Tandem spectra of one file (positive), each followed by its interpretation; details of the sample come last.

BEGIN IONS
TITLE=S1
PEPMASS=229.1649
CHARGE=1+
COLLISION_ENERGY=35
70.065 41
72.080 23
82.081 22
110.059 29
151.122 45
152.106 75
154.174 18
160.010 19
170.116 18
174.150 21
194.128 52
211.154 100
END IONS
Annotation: Composition C10H21N4O2+; not identified further. Confidence 0.98. RT 7.5 min.
Peak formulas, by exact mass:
  70.065 = C4H8N+ (C6H13N3O2 lost)
  72.080 = C4H10N+ (C6H11N3O2 lost)
  110.059 = C6H8NO+ (C4H13N3O lost)
  151.122 = C9H15N2+ (CH6N2O2 lost)
  152.106 = C9H14NO+ (CH7N3O lost)
  170.116 = C9H16NO2+ (CH5N3 lost)
  194.128 = C10H16N3O+ (H2O + NH3 lost)
  211.154 = C10H19N4O+ (H2O lost)

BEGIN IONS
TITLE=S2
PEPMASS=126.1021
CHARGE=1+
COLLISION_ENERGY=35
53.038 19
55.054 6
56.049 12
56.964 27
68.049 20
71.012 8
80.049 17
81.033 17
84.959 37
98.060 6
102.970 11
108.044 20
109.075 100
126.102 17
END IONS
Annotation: C6H12N3+; most likely C6H11N3 as [M+H]+. No structure assigned. Confidence 1.00. RT 9.9 min.
Possible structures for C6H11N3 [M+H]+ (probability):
  1-Methylhistamine, Cn1cnc(CCN)c1 (0.17)
  4-Methylhistamine, Cc1[nH]cnc1CCN (0.14)
  2-(2-methyl-1H-imidazol-5-yl)ethanamine, Cc1ncc(CCN)[nH]1 (0.10)
  something else (0.59)
Peak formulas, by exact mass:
  53.038 = C4H5+ (C2H7N3 lost)
  55.054 = C4H7+ (C2H5N3 lost)
  56.049 = C3H6N+ (C3H6N2 lost)
  68.049 = C4H6N+ (C2H6N2 lost)
  80.049 = C5H6N+ (CH6N2 lost)
  109.075 = C6H9N2+ (NH3 lost)
  126.102 = precursor

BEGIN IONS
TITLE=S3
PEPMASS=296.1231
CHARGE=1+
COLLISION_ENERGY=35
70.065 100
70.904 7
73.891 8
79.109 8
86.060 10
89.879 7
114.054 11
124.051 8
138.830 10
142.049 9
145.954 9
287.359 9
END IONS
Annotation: Composition C13H18N3O5+; not identified further. Confidence 0.94. RT 7.7 min.
Peak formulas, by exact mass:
  70.065 = C4H8N+
  86.060 = C4H8NO+
  114.054 = C5H8NO2+ (C8H10N2O3 lost)
  142.049 = C6H8NO3+ (C7H10N2O2 lost)

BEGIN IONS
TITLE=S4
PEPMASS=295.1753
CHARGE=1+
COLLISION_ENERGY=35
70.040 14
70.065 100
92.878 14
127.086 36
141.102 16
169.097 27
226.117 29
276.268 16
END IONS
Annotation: C14H23N4O3+; most likely C14H22N4O3 as [M+H]+. No structure assigned. Confidence 0.92. RT 7.4 min.
Peak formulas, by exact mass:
  70.065 = C4H8N+
  127.086 = C6H11N2O+ (C8H12N2O2 lost)
  141.102 = C7H13N2O+ (C7H10N2O2 lost)
  169.097 = C8H13N2O2+ (C6H10N2O lost)
  226.117 = C10H16N3O3+ (C4H7N lost)

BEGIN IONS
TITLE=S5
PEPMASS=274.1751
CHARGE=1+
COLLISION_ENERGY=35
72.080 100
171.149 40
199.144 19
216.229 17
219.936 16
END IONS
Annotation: Composition C12H24N3O4+; not identified further. Confidence 0.93. RT 8.7 min.
Possible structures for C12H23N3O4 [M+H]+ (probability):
  Val-Val-Gly, CC(C)C(N)C(=O)NC(C(=O)NCC(=O)O)C(C)C (0.16)
  CCCC(N)C(=O)NC(C(=O)NCC(=O)O)C(C)C (in silico) (0.10)
  something else (0.74)
Peak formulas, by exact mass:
  72.080 = C4H10N+
  171.149 = C9H19N2O+ (C3H5NO3 lost)
  199.144 = C10H19N2O2+ (C2H5NO2 lost)

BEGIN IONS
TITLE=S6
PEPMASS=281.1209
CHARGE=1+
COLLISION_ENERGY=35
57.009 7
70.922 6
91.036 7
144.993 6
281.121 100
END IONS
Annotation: C10H18N4NaO4+; most likely C10H18N4O4 as [M+Na]+. No structure assigned. Likely class: Carboxylic acids and derivatives. Another ion of the same compound would help confirm this. Confidence 0.93. RT 10.0 min.

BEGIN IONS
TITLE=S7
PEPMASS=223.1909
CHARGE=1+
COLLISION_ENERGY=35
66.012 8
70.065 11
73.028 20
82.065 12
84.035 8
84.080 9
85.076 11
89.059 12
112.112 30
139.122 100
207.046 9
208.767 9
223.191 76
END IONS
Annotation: C12H23N4+; most likely C12H22N4 as [M+H]+. No structure assigned. Confidence 0.91. RT 9.7 min.
Possible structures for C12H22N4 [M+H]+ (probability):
  CC(C)(C#N)NCCCCNC(C)(C)C#N (0.36)
  CC1CN(CCCCC2(C)CN=CN2)C=N1 (0.06)
  CN1C=CN(CCCCN2C=CN(C)C2)C1 (0.04)
  something else (0.54)
Peak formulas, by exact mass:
  70.065 = C4H8N+ (C8H15N3 lost)
  82.065 = C5H8N+ (C7H15N3 lost)
  84.080 = C5H10N+ (C7H13N3 lost)
  85.076 = C4H9N2+ (C8H14N2 lost)
  112.112 = C7H14N+ (C5H9N3 lost)
  139.122 = C8H15N2+ (C4H8N2 lost)
  223.191 = precursor

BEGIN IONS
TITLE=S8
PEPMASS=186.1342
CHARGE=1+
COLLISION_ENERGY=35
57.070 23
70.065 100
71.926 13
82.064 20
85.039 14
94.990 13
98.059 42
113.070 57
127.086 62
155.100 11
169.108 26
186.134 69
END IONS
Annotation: C7H16N5O+; most likely C7H15N5O as [M+H]+. No structure assigned. Confidence 0.77. RT 9.6 min.
Possible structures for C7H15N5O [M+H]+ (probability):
  NC(N)=NCCCC1NCNC1=O (in silico) (0.07)
  C=NC(=O)C(N)CCCN=C(N)N (in silico) (0.06)
  something else (0.87)
Peak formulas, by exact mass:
  57.070 = C4H9+ (C3H7N5O lost)
  70.065 = C4H8N+ (C3H8N4O lost)
  82.064 = C5H8N+ (C2H8N4O lost)
  85.039 = C3H5N2O+ (C4H11N3 lost)
  98.059 = C5H8NO+ (C2H8N4 lost)
  113.070 = C5H9N2O+ (C2H7N3 lost)
  127.086 = C6H11N2O+ (CH5N3 lost)
  169.108 = C7H13N4O+ (NH3 lost)
  186.134 = precursor

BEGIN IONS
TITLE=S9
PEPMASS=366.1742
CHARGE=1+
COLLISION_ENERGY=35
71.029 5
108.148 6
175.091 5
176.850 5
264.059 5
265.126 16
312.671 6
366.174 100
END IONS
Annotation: Not annotated. RT 9.8 min.

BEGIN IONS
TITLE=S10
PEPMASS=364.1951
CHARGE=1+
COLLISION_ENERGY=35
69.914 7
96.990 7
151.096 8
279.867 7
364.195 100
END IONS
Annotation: C15H27N5NaO4+; most likely C15H27N5O4 as [M+Na]+. No structure assigned. Likely class: Polypeptides. Another ion of the same compound would help confirm this. Confidence 0.92. RT 8.6 min.
Peak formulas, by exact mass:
  96.990 = C2H2NaO3+
  151.096 = C6H15O4+
  364.195 = precursor

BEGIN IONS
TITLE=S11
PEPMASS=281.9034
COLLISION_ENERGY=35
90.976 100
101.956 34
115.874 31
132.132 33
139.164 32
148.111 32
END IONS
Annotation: No annotation. RT 9.6 min.

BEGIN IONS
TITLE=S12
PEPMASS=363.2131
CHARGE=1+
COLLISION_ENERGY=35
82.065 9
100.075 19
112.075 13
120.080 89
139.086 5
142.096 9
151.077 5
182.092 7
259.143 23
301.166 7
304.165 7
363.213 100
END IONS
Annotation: C17H27N6O3+; most likely C17H26N6O3 as [M+H]+. No structure assigned. Confidence 0.94. RT 7.6 min.
Possible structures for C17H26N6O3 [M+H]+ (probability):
  NC(=O)C(Cc1ccccc1)NC(=O)CNC(=O)CCCCN=C(N)N (in silico) (0.20)
  something else (0.80)
Peak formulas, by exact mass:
  82.065 = C5H8N+
  100.075 = C5H10NO+
  112.075 = C6H10NO+
  120.080 = C8H10N+
  139.086 = C7H11N2O+
  142.096 = C6H12N3O+
  182.092 = C8H12N3O2+ (C9H15N3O lost)
  259.143 = C15H19N2O2+ (C2H8N4O lost)
  304.165 = C16H22N3O3+ (CH5N3 lost)
  363.213 = precursor

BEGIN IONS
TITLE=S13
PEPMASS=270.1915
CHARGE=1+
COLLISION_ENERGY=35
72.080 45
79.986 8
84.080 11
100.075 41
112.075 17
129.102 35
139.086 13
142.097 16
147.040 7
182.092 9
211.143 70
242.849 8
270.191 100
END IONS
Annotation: C12H24N5O2+; most likely C12H23N5O2 as [M+H]+. No structure assigned. Likely class: Carboxylic acids and derivatives. Confidence 0.95. RT 7.5 min.
Possible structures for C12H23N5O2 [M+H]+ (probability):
  NC(N)=NCCCCC(=O)NCC(=O)N1CCCC1 (in silico) (0.13)
  something else (0.87)
Peak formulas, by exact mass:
  72.080 = C4H10N+ (C8H14N4O2 lost)
  84.080 = C5H10N+ (C7H14N4O2 lost)
  100.075 = C5H10NO+ (C7H14N4O lost)
  112.075 = C6H10NO+ (C6H14N4O lost)
  129.102 = C6H13N2O+ (C6H11N3O lost)
  139.086 = C7H11N2O+ (C5H13N3O lost)
  142.097 = C6H12N3O+ (C6H12N2O lost)
  182.092 = C8H12N3O2+ (C4H12N2 lost)
  211.143 = C11H19N2O2+ (CH5N3 lost)
  270.191 = precursor

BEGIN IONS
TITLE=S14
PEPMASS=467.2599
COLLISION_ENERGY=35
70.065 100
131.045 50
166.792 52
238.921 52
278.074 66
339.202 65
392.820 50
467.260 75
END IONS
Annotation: Unknown. RT 9.9 min.

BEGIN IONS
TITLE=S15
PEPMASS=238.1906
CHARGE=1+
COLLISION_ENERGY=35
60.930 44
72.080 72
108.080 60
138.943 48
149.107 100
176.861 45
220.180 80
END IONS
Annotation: Tentative composition C13H24N3O+. Confidence 0.73. RT 10.3 min.
Possible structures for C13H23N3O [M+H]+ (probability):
  COC1CC2CCNC3CCN4CNC1C4C23 (0.12)
  something else (0.88)
Peak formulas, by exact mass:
  72.080 = C4H10N+ (C9H14N2O lost)
  108.080 = C7H10N+ (C6H14N2O lost)
  149.107 = C9H13N2+ (C4H11NO lost)
  220.180 = C13H22N3+ (H2O lost)

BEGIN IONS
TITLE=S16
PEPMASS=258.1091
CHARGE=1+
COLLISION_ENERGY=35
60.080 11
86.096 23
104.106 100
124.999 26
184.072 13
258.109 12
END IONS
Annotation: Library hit: Glycero-3-phosphocholine; C8H21NO6P; [M]+; C[N+](C)(C)CCOP(=O)(O)OCC(O)CO. Compound class: Glycerophospholipids. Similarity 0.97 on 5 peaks. RT 10.7 min.
Peak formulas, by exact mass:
  60.080 = C3H10N+ (C5H11O6P lost)
  86.096 = C5H12N+ (C3H9O6P lost)
  104.106 = C5H14NO+ (C3H7O5P lost)
  124.999 = C2H6O4P+ (C6H15NO2 lost)
  184.072 = C5H15NO4P+ (C3H6O2 lost)
  258.109 = precursor

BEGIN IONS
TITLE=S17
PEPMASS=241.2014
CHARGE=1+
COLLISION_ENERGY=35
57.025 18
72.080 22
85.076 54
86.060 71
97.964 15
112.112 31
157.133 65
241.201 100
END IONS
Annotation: C12H25N4O+; most likely C12H24N4O as [M+H]+. No structure assigned. Likely class: Carboxylic acids and derivatives. Confidence 0.94. RT 10.3 min.
Peak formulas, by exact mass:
  72.080 = C4H10N+ (C8H15N3O lost)
  85.076 = C4H9N2+ (C8H16N2O lost)
  86.060 = C4H8NO+ (C8H17N3 lost)
  112.112 = C7H14N+ (C5H11N3O lost)
  157.133 = C8H17N2O+ (C4H8N2 lost)
  241.201 = precursor

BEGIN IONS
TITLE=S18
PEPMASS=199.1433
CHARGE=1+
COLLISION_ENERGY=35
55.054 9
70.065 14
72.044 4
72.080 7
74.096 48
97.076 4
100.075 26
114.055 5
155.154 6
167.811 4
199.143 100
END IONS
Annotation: Composition C10H19N2O2+; not identified further. Confidence 0.98. RT 7.4 min.
Peak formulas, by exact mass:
  55.054 = C4H7+ (C6H12N2O2 lost)
  70.065 = C4H8N+ (C6H11NO2 lost)
  72.044 = C3H6NO+ (C7H13NO lost)
  72.080 = C4H10N+ (C6H9NO2 lost)
  74.096 = C4H12N+ (C6H7NO2 lost)
  97.076 = C5H9N2+ (C5H10O2 lost)
  100.075 = C5H10NO+ (C5H9NO lost)
  114.055 = C5H8NO2+ (C5H11N lost)
  155.154 = C9H19N2+ (CO2 lost)
  199.143 = precursor

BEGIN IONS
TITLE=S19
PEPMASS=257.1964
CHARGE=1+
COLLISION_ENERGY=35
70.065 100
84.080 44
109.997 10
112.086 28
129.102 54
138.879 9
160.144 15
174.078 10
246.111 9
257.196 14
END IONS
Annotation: Composition C12H25N4O2+; not identified further. Likely class: Carboxylic acids and derivatives. Confidence 1.00. RT 10.9 min.
Peak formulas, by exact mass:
  70.065 = C4H8N+ (C8H17N3O2 lost)
  84.080 = C5H10N+ (C7H15N3O2 lost)
  112.086 = C5H10N3+ (C7H15NO2 lost)
  129.102 = C6H13N2O+ (C6H12N2O lost)
  160.144 = C7H18N3O+ (C5H7NO lost)
  257.196 = precursor

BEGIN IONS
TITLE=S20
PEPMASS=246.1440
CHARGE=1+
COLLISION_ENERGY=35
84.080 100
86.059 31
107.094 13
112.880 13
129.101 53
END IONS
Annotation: Composition C10H20N3O4+; not identified further. Likely class: Carboxylic acids and derivatives. Confidence 0.99. RT 7.9 min.
Peak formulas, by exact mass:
  84.080 = C5H10N+ (C5H10N2O4 lost)
  86.059 = C4H8NO+ (C6H12N2O3 lost)
  129.101 = C6H13N2O+ (C4H7NO3 lost)

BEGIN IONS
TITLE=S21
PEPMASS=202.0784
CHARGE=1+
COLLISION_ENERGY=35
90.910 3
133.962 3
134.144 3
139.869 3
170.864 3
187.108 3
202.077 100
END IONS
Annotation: Unknown. RT 10.4 min.

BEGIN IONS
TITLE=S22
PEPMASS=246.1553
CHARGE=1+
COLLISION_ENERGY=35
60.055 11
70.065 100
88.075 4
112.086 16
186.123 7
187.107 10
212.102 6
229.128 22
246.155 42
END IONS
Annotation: Level 3: related to the [M+H]+ ion of Arginine, N=C(N)NCCCC(N)C(=O)O, with +C3H5NO (+71.0371 Da). Likely C9H19N5O3, observed as [M+H]+. The link is tentative. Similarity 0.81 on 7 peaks. RT 10.5 min.
Peak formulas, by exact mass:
  70.065 = C4H8N+ (C5H12N4O3 lost)
  112.086 = C5H10N3+ (C4H10N2O3 lost)
  186.123 = C8H16N3O2+ (CH4N2O lost)
  187.107 = C8H15N2O3+ (CH5N3 lost)
  229.128 = C9H17N4O3+ (NH3 lost)
  246.155 = precursor

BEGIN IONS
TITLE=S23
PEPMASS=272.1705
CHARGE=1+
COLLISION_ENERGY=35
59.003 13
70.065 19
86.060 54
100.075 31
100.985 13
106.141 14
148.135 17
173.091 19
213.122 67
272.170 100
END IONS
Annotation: C11H22N5O3+; most likely C11H21N5O3 as [M+H]+. No structure assigned. Likely class: Carboxylic acids and derivatives. Confidence 0.94. RT 9.4 min.
Peak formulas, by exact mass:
  70.065 = C4H8N+
  86.060 = C4H8NO+ (C7H14N4O2 lost)
  100.075 = C5H10NO+ (C6H12N4O2 lost)
  173.091 = C7H13N2O3+ (C4H9N3 lost)
  213.122 = C10H17N2O3+ (CH5N3 lost)
  272.170 = precursor

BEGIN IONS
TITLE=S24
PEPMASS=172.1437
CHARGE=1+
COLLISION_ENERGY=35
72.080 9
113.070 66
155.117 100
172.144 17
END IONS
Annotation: C8H18N3O+; most likely C8H17N3O as [M+H]+. No structure assigned. Confidence 0.99. RT 8.2 min.
Peak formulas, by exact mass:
  72.080 = C4H10N+ (C4H8N2O lost)
  113.070 = C5H9N2O+ (C3H9N lost)
  155.117 = C8H15N2O+ (NH3 lost)
  172.144 = precursor

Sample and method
Organism or sample type: Homo sapiens
Mass spectrometer: Obitrap ID-X Tribrid
Sample: method: HILIC, positive ESI, metabolomics; decomposition stage: Fresh; material: tibial bone; time: 2-10 days (fresh, pre-placement); clinical group: deceased body donor
Study: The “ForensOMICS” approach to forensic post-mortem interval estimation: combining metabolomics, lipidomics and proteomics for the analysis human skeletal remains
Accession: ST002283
